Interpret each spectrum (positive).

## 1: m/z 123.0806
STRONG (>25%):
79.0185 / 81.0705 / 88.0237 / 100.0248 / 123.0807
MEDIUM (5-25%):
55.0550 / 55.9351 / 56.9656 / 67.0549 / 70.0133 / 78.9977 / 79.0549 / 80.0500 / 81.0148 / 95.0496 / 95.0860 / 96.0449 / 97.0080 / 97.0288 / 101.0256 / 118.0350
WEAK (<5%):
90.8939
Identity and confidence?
Likely formula C8H10O ([M+H]+, ion C8H11O+). Estimated probability 0.95. Retention time: 1.5 min.
Assigned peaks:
123.0807: C8H11O+ precursor
95.0860: C7H11+ (CO lost)
95.0496: C6H7O+ (C2H4 lost)
81.0705: C6H9+ (C2H2O lost)
79.0549: C6H7+ (C2H4O lost)
79.0185: C5H3O+ (C3H8 lost)
67.0549: C5H7+ (C3H4O lost)
55.0550: C4H7+ (C4H4O lost)

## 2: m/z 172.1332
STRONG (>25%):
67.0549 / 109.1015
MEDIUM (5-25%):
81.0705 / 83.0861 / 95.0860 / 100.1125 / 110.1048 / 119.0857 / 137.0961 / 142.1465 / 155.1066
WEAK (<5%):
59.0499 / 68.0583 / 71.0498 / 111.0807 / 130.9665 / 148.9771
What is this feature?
Likely formula C9H14O2 ([M+NH4]+, ion C9H18NO2+). Estimated probability 0.95. Retention time: 2.7 min.
Assigned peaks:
155.1066: C9H15O2+ (NH3 lost)
137.0961: C9H13O+ (H2O + NH3 lost)
119.0857: C9H11+ (2 H2O + NH3 lost)
109.1015: C8H13+ (CH5NO2 lost)
95.0860: C7H11+ (C2H7NO2 lost)
83.0861: C6H11+ (C3H7NO2 lost)
81.0705: C6H9+ (C3H9NO2 lost)
67.0549: C5H7+ (C4H11NO2 lost)

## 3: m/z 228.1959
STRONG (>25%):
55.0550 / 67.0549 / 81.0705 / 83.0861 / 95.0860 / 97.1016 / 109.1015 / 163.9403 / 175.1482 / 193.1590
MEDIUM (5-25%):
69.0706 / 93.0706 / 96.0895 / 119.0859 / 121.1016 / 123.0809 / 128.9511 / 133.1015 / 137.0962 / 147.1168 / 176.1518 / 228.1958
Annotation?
The ion is C13H26NO2+. Estimated probability 1.00. Retention time: 4.0 min.
Assigned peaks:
228.1958: C13H26NO2+ precursor
193.1590: C13H21O+ (H2O + NH3 lost)
175.1482: C13H19+ (2 H2O + NH3 lost)
147.1168: C11H15+ (C2H11NO2 lost)
133.1015: C10H13+ (C3H13NO2 lost)
123.0809: C8H11O+ (C5H15NO lost)
121.1016: C9H13+ (C4H13NO2 lost)
119.0859: C9H11+ (C4H15NO2 lost)
109.1015: C8H13+ (C5H13NO2 lost)
97.1016: C7H13+ (C6H13NO2 lost)
95.0860: C7H11+ (C6H15NO2 lost)
93.0706: C7H9+ (C6H17NO2 lost)
83.0861: C6H11+ (C7H15NO2 lost)
81.0705: C6H9+ (C7H17NO2 lost)
69.0706: C5H9+ (C8H17NO2 lost)
67.0549: C5H7+ (C8H19NO2 lost)
55.0550: C4H7+ (C9H19NO2 lost)

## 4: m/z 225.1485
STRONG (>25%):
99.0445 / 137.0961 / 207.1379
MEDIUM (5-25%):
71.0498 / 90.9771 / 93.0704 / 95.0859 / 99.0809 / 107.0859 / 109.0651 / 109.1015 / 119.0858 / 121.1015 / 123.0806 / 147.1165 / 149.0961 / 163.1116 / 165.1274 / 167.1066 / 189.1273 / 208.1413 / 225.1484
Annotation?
The ion is C13H21O3+. Estimated probability 1.00. Retention time: 3.0 min.
Assigned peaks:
225.1484: C13H21O3+ precursor
207.1379: C13H19O2+ (H2O lost)
189.1273: C13H17O+ (2 H2O lost)
167.1066: C10H15O2+ (C3H6O lost)
165.1274: C11H17O+ (C2H4O2 lost)
163.1116: C11H15O+ (C2H6O2 lost)
149.0961: C10H13O+ (C3H8O2 lost)
147.1165: C11H15+ (C2H6O3 lost)
137.0961: C9H13O+ (C4H8O2 lost)
123.0806: C8H11O+ (C5H10O2 lost)
121.1015: C9H13+ (C4H8O3 lost)
119.0858: C9H11+ (C4H10O3 lost)
109.1015: C8H13+ (C5H8O3 lost)
109.0651: C7H9O+ (C6H12O2 lost)
107.0859: C8H11+ (C5H10O3 lost)
99.0809: C6H11O+ (C7H10O2 lost)
99.0445: C5H7O2+ (C8H14O lost)
95.0859: C7H11+ (C6H10O3 lost)
93.0704: C7H9+ (C6H12O3 lost)
71.0498: C4H7O+ (C9H14O2 lost)

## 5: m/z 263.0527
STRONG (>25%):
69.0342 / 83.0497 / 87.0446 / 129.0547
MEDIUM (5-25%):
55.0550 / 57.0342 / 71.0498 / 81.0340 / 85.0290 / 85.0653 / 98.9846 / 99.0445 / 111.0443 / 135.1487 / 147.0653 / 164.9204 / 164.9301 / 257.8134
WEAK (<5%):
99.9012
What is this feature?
Formula C6H15O9P, ion [M+H]+. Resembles Sorbitol-6-phosphate (O=P(O)(O)OCC(O)C(O)C(O)C(O)CO) but not peak for peak; possibly an isomer. Retention time: 1.8 min.
Assigned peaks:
129.0547: C6H9O3+ (H7O6P lost)
111.0443: C6H7O2+ (H9O7P lost)
99.0445: C5H7O2+ (CH9O7P lost)
98.9846: H4O4P+ (C6H12O5 lost)
87.0446: C4H7O2+ (C2H9O7P lost)
85.0290: C4H5O2+ (C2H11O7P lost)
83.0497: C5H7O+ (CH9O8P lost)
81.0340: C5H5O+ (CH11O8P lost)
71.0498: C4H7O+ (C2H9O8P lost)
69.0342: C4H5O+ (C2H11O8P lost)
57.0342: C3H5O+
55.0550: C4H7+

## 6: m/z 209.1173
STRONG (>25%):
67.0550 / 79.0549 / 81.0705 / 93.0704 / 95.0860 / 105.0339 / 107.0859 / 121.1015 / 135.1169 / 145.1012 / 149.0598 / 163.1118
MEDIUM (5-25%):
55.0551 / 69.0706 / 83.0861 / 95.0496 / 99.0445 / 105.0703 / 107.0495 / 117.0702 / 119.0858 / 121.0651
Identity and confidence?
Level 3: related to the [M+H]+ ion of Dihydroactinidiolide, CC1(C)CCCC2(C)OC(=O)C=C12, with +CO (+27.9949 Da). Formula C12H16O3, [M+H]+. The scaffold is a hypothesis. Retention time: 3.5 min.
Assigned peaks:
163.1118: C11H15O+ (CH2O2 lost)
149.0598: C9H9O2+ (C3H8O lost)
145.1012: C11H13+ (CH2O2 + H2O lost)
135.1169: C10H15+ (C2H2O3 lost)
121.1015: C9H13+ (C3H4O3 lost)
121.0651: C8H9O+ (C4H8O2 lost)
119.0858: C9H11+ (C3H6O3 lost)
117.0702: C9H9+ (C3H8O3 lost)
107.0859: C8H11+ (C4H6O3 lost)
107.0495: C7H7O+ (C5H10O2 lost)
105.0703: C8H9+ (C4H8O3 lost)
105.0339: C7H5O+ (C5H12O2 lost)
95.0860: C7H11+ (C5H6O3 lost)
95.0496: C6H7O+ (C6H10O2 lost)
93.0704: C7H9+ (C5H8O3 lost)
81.0705: C6H9+ (C6H8O3 lost)
79.0549: C6H7+ (C6H10O3 lost)
69.0706: C5H9+ (C7H8O3 lost)
67.0550: C5H7+ (C7H10O3 lost)
55.0551: C4H7+ (C8H10O3 lost)

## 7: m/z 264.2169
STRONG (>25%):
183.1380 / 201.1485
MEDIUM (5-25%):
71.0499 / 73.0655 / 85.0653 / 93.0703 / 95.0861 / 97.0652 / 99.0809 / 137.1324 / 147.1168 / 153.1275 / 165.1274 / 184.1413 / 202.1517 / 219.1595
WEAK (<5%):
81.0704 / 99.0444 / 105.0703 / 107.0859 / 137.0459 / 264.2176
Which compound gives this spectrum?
The ion is C13H30NO4+. Estimated probability 0.91. Retention time: 2.3 min.
Assigned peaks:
264.2176: C13H30NO4+ precursor
219.1595: C11H23O4+ (C2H7N lost)
201.1485: C11H21O3+ (C2H9NO lost)
183.1380: C11H19O2+ (C2H11NO2 lost)
165.1274: C11H17O+ (C2H13NO3 lost)
153.1275: C10H17O+ (C3H13NO3 lost)
147.1168: C11H15+ (C2H15NO4 lost)
137.1324: C10H17+ (C3H13NO4 lost)
107.0859: C8H11+ (C5H19NO4 lost)
99.0809: C6H11O+ (C7H19NO3 lost)
97.0652: C6H9O+ (C7H21NO3 lost)
95.0861: C7H11+ (C6H19NO4 lost)
93.0703: C7H9+ (C6H21NO4 lost)
85.0653: C5H9O+ (C8H21NO3 lost)
81.0704: C6H9+ (C7H21NO4 lost)
73.0655: C4H9O+ (C9H21NO3 lost)
71.0499: C4H7O+ (C9H23NO3 lost)

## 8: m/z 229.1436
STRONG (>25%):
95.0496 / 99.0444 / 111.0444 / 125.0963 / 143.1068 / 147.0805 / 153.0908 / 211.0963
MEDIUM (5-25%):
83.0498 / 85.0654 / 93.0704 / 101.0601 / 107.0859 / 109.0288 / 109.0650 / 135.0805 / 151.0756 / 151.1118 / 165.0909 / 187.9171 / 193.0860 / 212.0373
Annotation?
Likely formula C12H20O4 ([M+H]+, ion C12H21O4+). Estimated probability 0.94. Retention time: 2.1 min.
Assigned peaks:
165.0909: C10H13O2+ (C2H8O2 lost)
153.0908: C9H13O2+ (C3H8O2 lost)
151.1118: C10H15O+ (C2H6O3 lost)
151.0756: C9H11O2+ (C3H10O2 lost)
147.0805: C10H11O+ (C2H10O3 lost)
143.1068: C8H15O2+ (C4H6O2 lost)
135.0805: C9H11O+ (C3H10O3 lost)
125.0963: C8H13O+ (C4H8O3 lost)
111.0444: C6H7O2+ (C6H14O2 lost)
109.0650: C7H9O+ (C5H12O3 lost)
109.0288: C6H5O2+ (C6H16O2 lost)
107.0859: C8H11+ (C4H10O4 lost)
101.0601: C5H9O2+ (C7H12O2 lost)
99.0444: C5H7O2+ (C7H14O2 lost)
95.0496: C6H7O+ (C6H14O3 lost)
93.0704: C7H9+ (C5H12O4 lost)
85.0654: C5H9O+ (C7H12O3 lost)
83.0498: C5H7O+ (C7H14O3 lost)

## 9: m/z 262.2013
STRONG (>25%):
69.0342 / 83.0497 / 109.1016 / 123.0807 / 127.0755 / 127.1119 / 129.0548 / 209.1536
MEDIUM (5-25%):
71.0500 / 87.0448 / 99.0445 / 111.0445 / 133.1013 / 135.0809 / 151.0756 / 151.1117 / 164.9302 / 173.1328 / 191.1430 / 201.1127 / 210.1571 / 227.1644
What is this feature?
Likely formula C13H24O4 ([M+NH4]+, ion C13H28NO4+). Estimated probability 0.93. Retention time: 2.6 min.
Assigned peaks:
227.1644: C13H23O3+ (H2O + NH3 lost)
209.1536: C13H21O2+ (2 H2O + NH3 lost)
191.1430: C13H19O+ (H9NO3 lost)
173.1328: C13H17+ (H11NO4 lost)
151.1117: C10H15O+ (C3H13NO3 lost)
135.0809: C9H11O+ (C4H17NO3 lost)
133.1013: C10H13+ (C3H15NO4 lost)
129.0548: C6H9O3+ (C7H19NO lost)
127.1119: C8H15O+ (C5H13NO3 lost)
127.0755: C7H11O2+ (C6H17NO2 lost)
123.0807: C8H11O+ (C5H17NO3 lost)
111.0445: C6H7O2+ (C7H21NO2 lost)
109.1016: C8H13+ (C5H15NO4 lost)
99.0445: C5H7O2+ (C8H21NO2 lost)
87.0448: C4H7O2+ (C9H21NO2 lost)
83.0497: C5H7O+ (C8H21NO3 lost)
71.0500: C4H7O+ (C9H21NO3 lost)
69.0342: C4H5O+ (C9H23NO3 lost)

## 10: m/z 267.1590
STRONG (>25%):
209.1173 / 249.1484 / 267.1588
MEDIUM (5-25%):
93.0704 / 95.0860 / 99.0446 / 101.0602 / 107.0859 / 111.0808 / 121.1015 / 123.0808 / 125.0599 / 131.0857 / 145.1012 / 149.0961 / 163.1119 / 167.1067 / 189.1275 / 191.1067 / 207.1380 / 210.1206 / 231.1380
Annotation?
The ion is C15H23O4+. Estimated probability 1.00. Retention time: 3.0 min.
Assigned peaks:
267.1588: C15H23O4+ precursor
249.1484: C15H21O3+ (H2O lost)
231.1380: C15H19O2+ (2 H2O lost)
209.1173: C12H17O3+ (C3H6O lost)
207.1380: C13H19O2+ (C2H4O2 lost)
191.1067: C12H15O2+ (C3H8O2 lost)
189.1275: C13H17O+ (C2H6O3 lost)
167.1067: C10H15O2+ (C5H8O2 lost)
163.1119: C11H15O+ (C4H8O3 lost)
149.0961: C10H13O+ (C5H10O3 lost)
145.1012: C11H13+ (C4H10O4 lost)
131.0857: C10H11+ (C5H12O4 lost)
125.0599: C7H9O2+ (C8H14O2 lost)
123.0808: C8H11O+ (C7H12O3 lost)
121.1015: C9H13+ (C6H10O4 lost)
111.0808: C7H11O+ (C8H12O3 lost)
107.0859: C8H11+ (C7H12O4 lost)
101.0602: C5H9O2+ (C10H14O2 lost)
99.0446: C5H7O2+ (C10H16O2 lost)
95.0860: C7H11+ (C8H12O4 lost)
93.0704: C7H9+ (C8H14O4 lost)

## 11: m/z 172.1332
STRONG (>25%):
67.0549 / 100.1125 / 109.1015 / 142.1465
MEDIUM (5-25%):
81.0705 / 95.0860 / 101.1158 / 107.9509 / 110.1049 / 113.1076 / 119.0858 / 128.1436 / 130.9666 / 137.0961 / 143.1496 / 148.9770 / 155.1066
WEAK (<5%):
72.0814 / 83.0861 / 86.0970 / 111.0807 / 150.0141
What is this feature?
The ion is C9H18NO2+. Estimated probability 1.00. Retention time: 2.9 min.
Assigned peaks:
155.1066: C9H15O2+ (NH3 lost)
137.0961: C9H13O+ (H2O + NH3 lost)
119.0858: C9H11+ (2 H2O + NH3 lost)
111.0807: C7H11O+ (C2H7NO lost)
109.1015: C8H13+ (CH5NO2 lost)
95.0860: C7H11+ (C2H7NO2 lost)
83.0861: C6H11+ (C3H7NO2 lost)
81.0705: C6H9+ (C3H9NO2 lost)
67.0549: C5H7+ (C4H11NO2 lost)

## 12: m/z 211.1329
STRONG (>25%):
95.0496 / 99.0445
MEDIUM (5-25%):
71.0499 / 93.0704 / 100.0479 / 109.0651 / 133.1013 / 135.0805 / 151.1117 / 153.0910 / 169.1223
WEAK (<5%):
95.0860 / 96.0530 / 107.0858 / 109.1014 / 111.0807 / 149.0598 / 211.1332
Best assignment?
The ion is C12H19O3+. Estimated probability 1.00. Retention time: 2.1 min.
Assigned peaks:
211.1332: C12H19O3+ precursor
169.1223: C10H17O2+ (C2H2O lost)
153.0910: C9H13O2+ (C3H6O lost)
151.1117: C10H15O+ (C2H4O2 lost)
149.0598: C9H9O2+ (C3H10O lost)
135.0805: C9H11O+ (C3H8O2 lost)
133.1013: C10H13+ (C2H6O3 lost)
109.0651: C7H9O+ (C5H10O2 lost)
99.0445: C5H7O2+ (C7H12O lost)
95.0496: C6H7O+ (C6H12O2 lost)
93.0704: C7H9+ (C5H10O3 lost)
71.0499: C4H7O+ (C8H12O2 lost)

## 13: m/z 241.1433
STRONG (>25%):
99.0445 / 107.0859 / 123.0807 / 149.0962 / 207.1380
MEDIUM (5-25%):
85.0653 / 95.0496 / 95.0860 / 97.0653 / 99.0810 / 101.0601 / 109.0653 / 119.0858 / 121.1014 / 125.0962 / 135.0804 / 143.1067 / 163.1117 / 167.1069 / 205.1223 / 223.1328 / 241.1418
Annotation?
The ion is C13H21O4+. Estimated probability 0.98. Retention time: 2.5 min.
Assigned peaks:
241.1418: C13H21O4+ precursor
223.1328: C13H19O3+ (H2O lost)
205.1223: C13H17O2+ (2 H2O lost)
167.1069: C10H15O2+ (C3H6O2 lost)
163.1117: C11H15O+ (C2H6O3 lost)
149.0962: C10H13O+ (C3H8O3 lost)
143.1067: C8H15O2+ (C5H6O2 lost)
135.0804: C9H11O+ (C4H10O3 lost)
125.0962: C8H13O+ (C5H8O3 lost)
123.0807: C8H11O+ (C5H10O3 lost)
121.1014: C9H13+ (C4H8O4 lost)
119.0858: C9H11+ (C4H10O4 lost)
109.0653: C7H9O+ (C6H12O3 lost)
107.0859: C8H11+ (C5H10O4 lost)
101.0601: C5H9O2+ (C8H12O2 lost)
99.0810: C6H11O+ (C7H10O3 lost)
99.0445: C5H7O2+ (C8H14O2 lost)
97.0653: C6H9O+ (C7H12O3 lost)
95.0860: C7H11+ (C6H10O4 lost)
95.0496: C6H7O+ (C7H14O3 lost)
85.0653: C5H9O+ (C8H12O3 lost)

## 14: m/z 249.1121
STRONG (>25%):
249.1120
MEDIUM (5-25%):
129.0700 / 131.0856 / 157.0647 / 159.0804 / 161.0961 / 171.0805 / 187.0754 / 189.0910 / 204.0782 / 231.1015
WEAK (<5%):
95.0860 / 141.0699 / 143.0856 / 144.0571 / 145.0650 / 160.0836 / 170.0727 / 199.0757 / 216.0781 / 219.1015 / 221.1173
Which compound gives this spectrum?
The ion is C14H17O4+. Estimated probability 1.00. Retention time: 2.6 min.
Assigned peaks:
249.1120: C14H17O4+ precursor
231.1015: C14H15O3+ (H2O lost)
221.1173: C13H17O3+ (CO lost)
219.1015: C13H15O3+ (CH2O lost)
216.0781: C13H12O3+•
204.0782: C12H12O3+•
199.0757: C13H11O2+ (CH6O2 lost)
189.0910: C12H13O2+ (C2H4O2 lost)
187.0754: C12H11O2+ (C2H6O2 lost)
171.0805: C12H11O+ (C2H6O3 lost)
170.0727: C12H10O+•
161.0961: C11H13O+ (C3H4O3 lost)
159.0804: C11H11O+ (C3H6O3 lost)
157.0647: C11H9O+ (C3H8O3 lost)
145.0650: C10H9O+ (C4H8O3 lost)
143.0856: C11H11+ (C3H6O4 lost)
141.0699: C11H9+ (C3H8O4 lost)
131.0856: C10H11+ (C4H6O4 lost)
129.0700: C10H9+ (C4H8O4 lost)
95.0860: C7H11+ (C7H6O4 lost)

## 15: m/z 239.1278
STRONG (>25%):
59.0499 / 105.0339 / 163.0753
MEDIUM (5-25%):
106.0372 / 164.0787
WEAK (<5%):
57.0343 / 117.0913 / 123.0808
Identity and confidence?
Likely formula C13H18O4 ([M+H]+, ion C13H19O4+). Estimated probability 0.99. Retention time: 3.9 min.
Chance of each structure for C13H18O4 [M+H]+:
1-(1-hydroxypropan-2-yloxy)propan-2-yl benzoate, CC(CO)OCC(C)OC(=O)c1ccccc1 5%
3-(3-hydroxypropoxy)propyl benzoate, O=C(OCCCOCCCO)c1ccccc1 4%
1-(2-hydroxypropoxy)propan-2-yl benzoate, CC(O)COCC(C)OC(=O)c1ccccc1 3%
not listed 88%
Assigned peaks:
163.0753: C10H11O2+ (C3H8O2 lost)
117.0913: C6H13O2+ (C7H6O2 lost)
105.0339: C7H5O+ (C6H14O3 lost)
59.0499: C3H7O+ (C10H12O3 lost)

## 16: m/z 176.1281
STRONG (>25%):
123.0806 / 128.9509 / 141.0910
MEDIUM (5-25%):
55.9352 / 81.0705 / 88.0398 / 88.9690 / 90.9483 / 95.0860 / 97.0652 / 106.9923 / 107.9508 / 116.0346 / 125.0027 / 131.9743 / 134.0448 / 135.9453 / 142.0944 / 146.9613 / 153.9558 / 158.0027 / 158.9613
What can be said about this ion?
The ion is C8H18NO3+. Estimated probability 1.00. Retention time: 1.4 min.
Assigned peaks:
141.0910: C8H13O2+ (H2O + NH3 lost)
123.0806: C8H11O+ (2 H2O + NH3 lost)
97.0652: C6H9O+ (C2H9NO2 lost)
95.0860: C7H11+ (CH7NO3 lost)
81.0705: C6H9+ (C2H9NO3 lost)

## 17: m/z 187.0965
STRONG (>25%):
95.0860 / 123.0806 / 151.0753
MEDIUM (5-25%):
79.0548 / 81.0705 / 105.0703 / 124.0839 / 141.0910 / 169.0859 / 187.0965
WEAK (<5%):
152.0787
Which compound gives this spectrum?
Likely formula C9H14O4 ([M+H]+, ion C9H15O4+). Estimated probability 0.83. Retention time: 2.2 min.
Assigned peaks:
187.0965: C9H15O4+ precursor
169.0859: C9H13O3+ (H2O lost)
151.0753: C9H11O2+ (2 H2O lost)
141.0910: C8H13O2+ (CH2O2 lost)
123.0806: C8H11O+ (CH2O2 + H2O lost)
105.0703: C8H9+ (CH6O4 lost)
95.0860: C7H11+ (C2H4O4 lost)
81.0705: C6H9+ (C3H6O4 lost)
79.0548: C6H7+ (C3H8O4 lost)

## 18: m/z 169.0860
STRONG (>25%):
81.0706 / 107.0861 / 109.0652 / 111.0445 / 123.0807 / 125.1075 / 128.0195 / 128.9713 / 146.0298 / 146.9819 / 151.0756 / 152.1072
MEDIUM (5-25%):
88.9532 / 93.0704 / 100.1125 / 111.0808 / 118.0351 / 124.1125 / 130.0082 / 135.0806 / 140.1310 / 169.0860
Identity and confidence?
Likely formula C9H12O3 ([M+H]+, ion C9H13O3+). Estimated probability 0.90. Retention time: 1.4 min.
Chance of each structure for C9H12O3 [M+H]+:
3,5-dimethyl-5-(2-oxopropyl)furan-2-one, CC(=O)CC1(C)C=C(C)C(=O)O1 10%
3-methyl-2-(3-oxobutyl)-2H-furan-5-one, CC(=O)CCC1OC(=O)C=C1C 9%
CC(=O)CCC1=C(C)COC1=O (in silico) 6%
not listed 75%
Assigned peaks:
169.0860: C9H13O3+ precursor
151.0756: C9H11O2+ (H2O lost)
123.0807: C8H11O+ (CH2O2 lost)
111.0808: C7H11O+ (C2H2O2 lost)
111.0445: C6H7O2+ (C3H6O lost)
109.0652: C7H9O+ (C2H4O2 lost)
107.0861: C8H11+ (CH2O3 lost)
93.0704: C7H9+ (C2H4O3 lost)
81.0706: C6H9+ (C3H4O3 lost)

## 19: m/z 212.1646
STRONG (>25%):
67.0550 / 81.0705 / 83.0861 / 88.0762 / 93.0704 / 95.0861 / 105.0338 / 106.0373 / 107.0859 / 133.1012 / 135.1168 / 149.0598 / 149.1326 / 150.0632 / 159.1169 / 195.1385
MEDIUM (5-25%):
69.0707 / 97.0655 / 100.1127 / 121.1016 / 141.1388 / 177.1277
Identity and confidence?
The ion is C12H22NO2+. Estimated probability 1.00. Retention time: 3.5 min.
Assigned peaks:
195.1385: C12H19O2+ (NH3 lost)
177.1277: C12H17O+ (H2O + NH3 lost)
159.1169: C12H15+ (2 H2O + NH3 lost)
149.1326: C11H17+ (CH5NO2 lost)
135.1168: C10H15+ (C2H7NO2 lost)
133.1012: C10H13+ (C2H9NO2 lost)
121.1016: C9H13+ (C3H9NO2 lost)
107.0859: C8H11+ (C4H11NO2 lost)
105.0338: C7H5O+ (C5H17NO lost)
97.0655: C6H9O+ (C6H13NO lost)
95.0861: C7H11+ (C5H11NO2 lost)
93.0704: C7H9+ (C5H13NO2 lost)
83.0861: C6H11+ (C6H11NO2 lost)
81.0705: C6H9+ (C6H13NO2 lost)
69.0707: C5H9+ (C7H13NO2 lost)
67.0550: C5H7+ (C7H15NO2 lost)

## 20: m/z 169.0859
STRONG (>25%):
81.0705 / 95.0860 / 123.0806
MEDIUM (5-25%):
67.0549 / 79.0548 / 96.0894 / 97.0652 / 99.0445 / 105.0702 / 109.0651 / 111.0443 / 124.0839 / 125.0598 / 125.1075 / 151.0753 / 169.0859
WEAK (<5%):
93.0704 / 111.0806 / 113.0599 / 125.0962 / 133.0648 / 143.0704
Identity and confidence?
The ion is C9H13O3+. Estimated probability 1.00. Retention time: 2.2 min.
Assigned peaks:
169.0859: C9H13O3+ precursor
151.0753: C9H11O2+ (H2O lost)
133.0648: C9H9O+ (2 H2O lost)
125.0962: C8H13O+ (CO2 lost)
125.0598: C7H9O2+ (C2H4O lost)
123.0806: C8H11O+ (CH2O2 lost)
111.0443: C6H7O2+ (C3H6O lost)
109.0651: C7H9O+ (C2H4O2 lost)
105.0702: C8H9+ (CH2O2 + H2O lost)
99.0445: C5H7O2+ (C4H6O lost)
97.0652: C6H9O+ (C3H4O2 lost)
95.0860: C7H11+ (C2H2O3 lost)
81.0705: C6H9+ (C3H4O3 lost)
79.0548: C6H7+ (C3H6O3 lost)
67.0549: C5H7+ (C4H6O3 lost)

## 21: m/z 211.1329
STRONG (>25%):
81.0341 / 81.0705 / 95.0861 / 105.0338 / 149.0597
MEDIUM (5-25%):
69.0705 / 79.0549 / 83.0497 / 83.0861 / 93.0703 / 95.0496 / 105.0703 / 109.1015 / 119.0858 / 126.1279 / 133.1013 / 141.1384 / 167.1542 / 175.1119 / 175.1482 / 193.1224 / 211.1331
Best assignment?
The ion is C12H19O3+. Estimated probability 1.00. Retention time: 4.1 min.
Assigned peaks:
211.1331: C12H19O3+ precursor
193.1224: C12H17O2+ (H2O lost)
175.1119: C12H15O+ (2 H2O lost)
149.0597: C9H9O2+ (C3H10O lost)
133.1013: C10H13+ (C2H6O3 lost)
119.0858: C9H11+ (C3H8O3 lost)
109.1015: C8H13+ (C4H6O3 lost)
105.0703: C8H9+ (C4H10O3 lost)
105.0338: C7H5O+ (C5H14O2 lost)
95.0861: C7H11+ (C5H8O3 lost)
95.0496: C6H7O+ (C6H12O2 lost)
93.0703: C7H9+ (C5H10O3 lost)
83.0861: C6H11+ (C6H8O3 lost)
83.0497: C5H7O+ (C7H12O2 lost)
81.0705: C6H9+ (C6H10O3 lost)
81.0341: C5H5O+ (C7H14O2 lost)
79.0549: C6H7+ (C6H12O3 lost)
69.0705: C5H9+ (C7H10O3 lost)

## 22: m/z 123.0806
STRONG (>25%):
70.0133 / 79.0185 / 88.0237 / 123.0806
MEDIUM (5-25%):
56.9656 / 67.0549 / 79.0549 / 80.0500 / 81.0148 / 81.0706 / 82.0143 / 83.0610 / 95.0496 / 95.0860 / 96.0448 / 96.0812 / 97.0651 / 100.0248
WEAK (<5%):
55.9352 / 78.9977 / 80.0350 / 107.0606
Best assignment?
Likely formula C8H10O ([M+H]+, ion C8H11O+). Estimated probability 0.95. Retention time: 1.8 min.
Assigned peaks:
123.0806: C8H11O+ precursor
97.0651: C6H9O+ (C2H2 lost)
95.0860: C7H11+ (CO lost)
95.0496: C6H7O+ (C2H4 lost)
81.0706: C6H9+ (C2H2O lost)
79.0549: C6H7+ (C2H4O lost)
79.0185: C5H3O+ (C3H8 lost)
67.0549: C5H7+ (C3H4O lost)

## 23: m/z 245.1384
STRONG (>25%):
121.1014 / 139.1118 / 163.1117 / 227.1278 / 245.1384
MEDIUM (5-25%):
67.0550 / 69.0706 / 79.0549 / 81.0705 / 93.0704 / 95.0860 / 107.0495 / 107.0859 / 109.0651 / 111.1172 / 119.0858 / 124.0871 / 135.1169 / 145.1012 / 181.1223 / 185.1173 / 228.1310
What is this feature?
The ion is C12H21O5+. Estimated probability 1.00. Retention time: 3.1 min.
Assigned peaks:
245.1384: C12H21O5+ precursor
227.1278: C12H19O4+ (H2O lost)
185.1173: C10H17O3+ (C2H4O2 lost)
181.1223: C11H17O2+ (CH2O2 + H2O lost)
163.1117: C11H15O+ (CH6O4 lost)
145.1012: C11H13+ (CH8O5 lost)
139.1118: C9H15O+ (C3H6O4 lost)
135.1169: C10H15+ (C2H6O5 lost)
121.1014: C9H13+ (C3H8O5 lost)
119.0858: C9H11+ (C3H10O5 lost)
111.1172: C8H15+ (C4H6O5 lost)
109.0651: C7H9O+ (C5H12O4 lost)
107.0859: C8H11+ (C4H10O5 lost)
107.0495: C7H7O+ (C5H14O4 lost)
95.0860: C7H11+ (C5H10O5 lost)
93.0704: C7H9+ (C5H12O5 lost)
81.0705: C6H9+ (C6H12O5 lost)
79.0549: C6H7+ (C6H14O5 lost)
69.0706: C5H9+ (C7H12O5 lost)
67.0550: C5H7+ (C7H14O5 lost)

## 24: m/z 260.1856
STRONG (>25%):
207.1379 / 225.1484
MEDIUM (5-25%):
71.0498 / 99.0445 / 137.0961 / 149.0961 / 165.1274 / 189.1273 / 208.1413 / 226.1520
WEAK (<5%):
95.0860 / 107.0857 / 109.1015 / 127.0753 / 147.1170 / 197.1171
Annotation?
Likely formula C13H22O4 ([M+NH4]+, ion C13H26NO4+). Estimated probability 0.99. Retention time: 3.0 min.
Assigned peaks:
225.1484: C13H21O3+ (H2O + NH3 lost)
207.1379: C13H19O2+ (2 H2O + NH3 lost)
189.1273: C13H17O+ (H9NO3 lost)
165.1274: C11H17O+ (C2H9NO3 lost)
149.0961: C10H13O+ (C3H13NO3 lost)
147.1170: C11H15+ (C2H11NO4 lost)
137.0961: C9H13O+ (C4H13NO3 lost)
99.0445: C5H7O2+ (C8H19NO2 lost)
71.0498: C4H7O+ (C9H19NO3 lost)

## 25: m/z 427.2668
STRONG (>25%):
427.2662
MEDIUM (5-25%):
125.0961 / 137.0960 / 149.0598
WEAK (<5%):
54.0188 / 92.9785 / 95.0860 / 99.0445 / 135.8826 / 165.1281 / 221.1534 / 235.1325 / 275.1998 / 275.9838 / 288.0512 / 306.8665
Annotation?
Likely formula C21H40O7 ([M+Na]+, ion C21H40NaO7+). This ion alone may not settle the call. Estimated probability 0.91. Retention time: 4.2 min.
Assigned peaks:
427.2662: C21H40NaO7+ precursor
275.1998: C16H28NaO2+ (C5H12O5 lost)
221.1534: C14H21O2+
165.1281: C11H17O+
149.0598: C9H9O2+
137.0960: C9H13O+
125.0961: C8H13O+
99.0445: C5H7O2+
95.0860: C7H11+

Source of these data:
Source: Homo sapiens
Acquired on: Q Exactive
Study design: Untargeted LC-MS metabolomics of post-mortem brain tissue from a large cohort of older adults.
Run details: material: brain tissue
Project: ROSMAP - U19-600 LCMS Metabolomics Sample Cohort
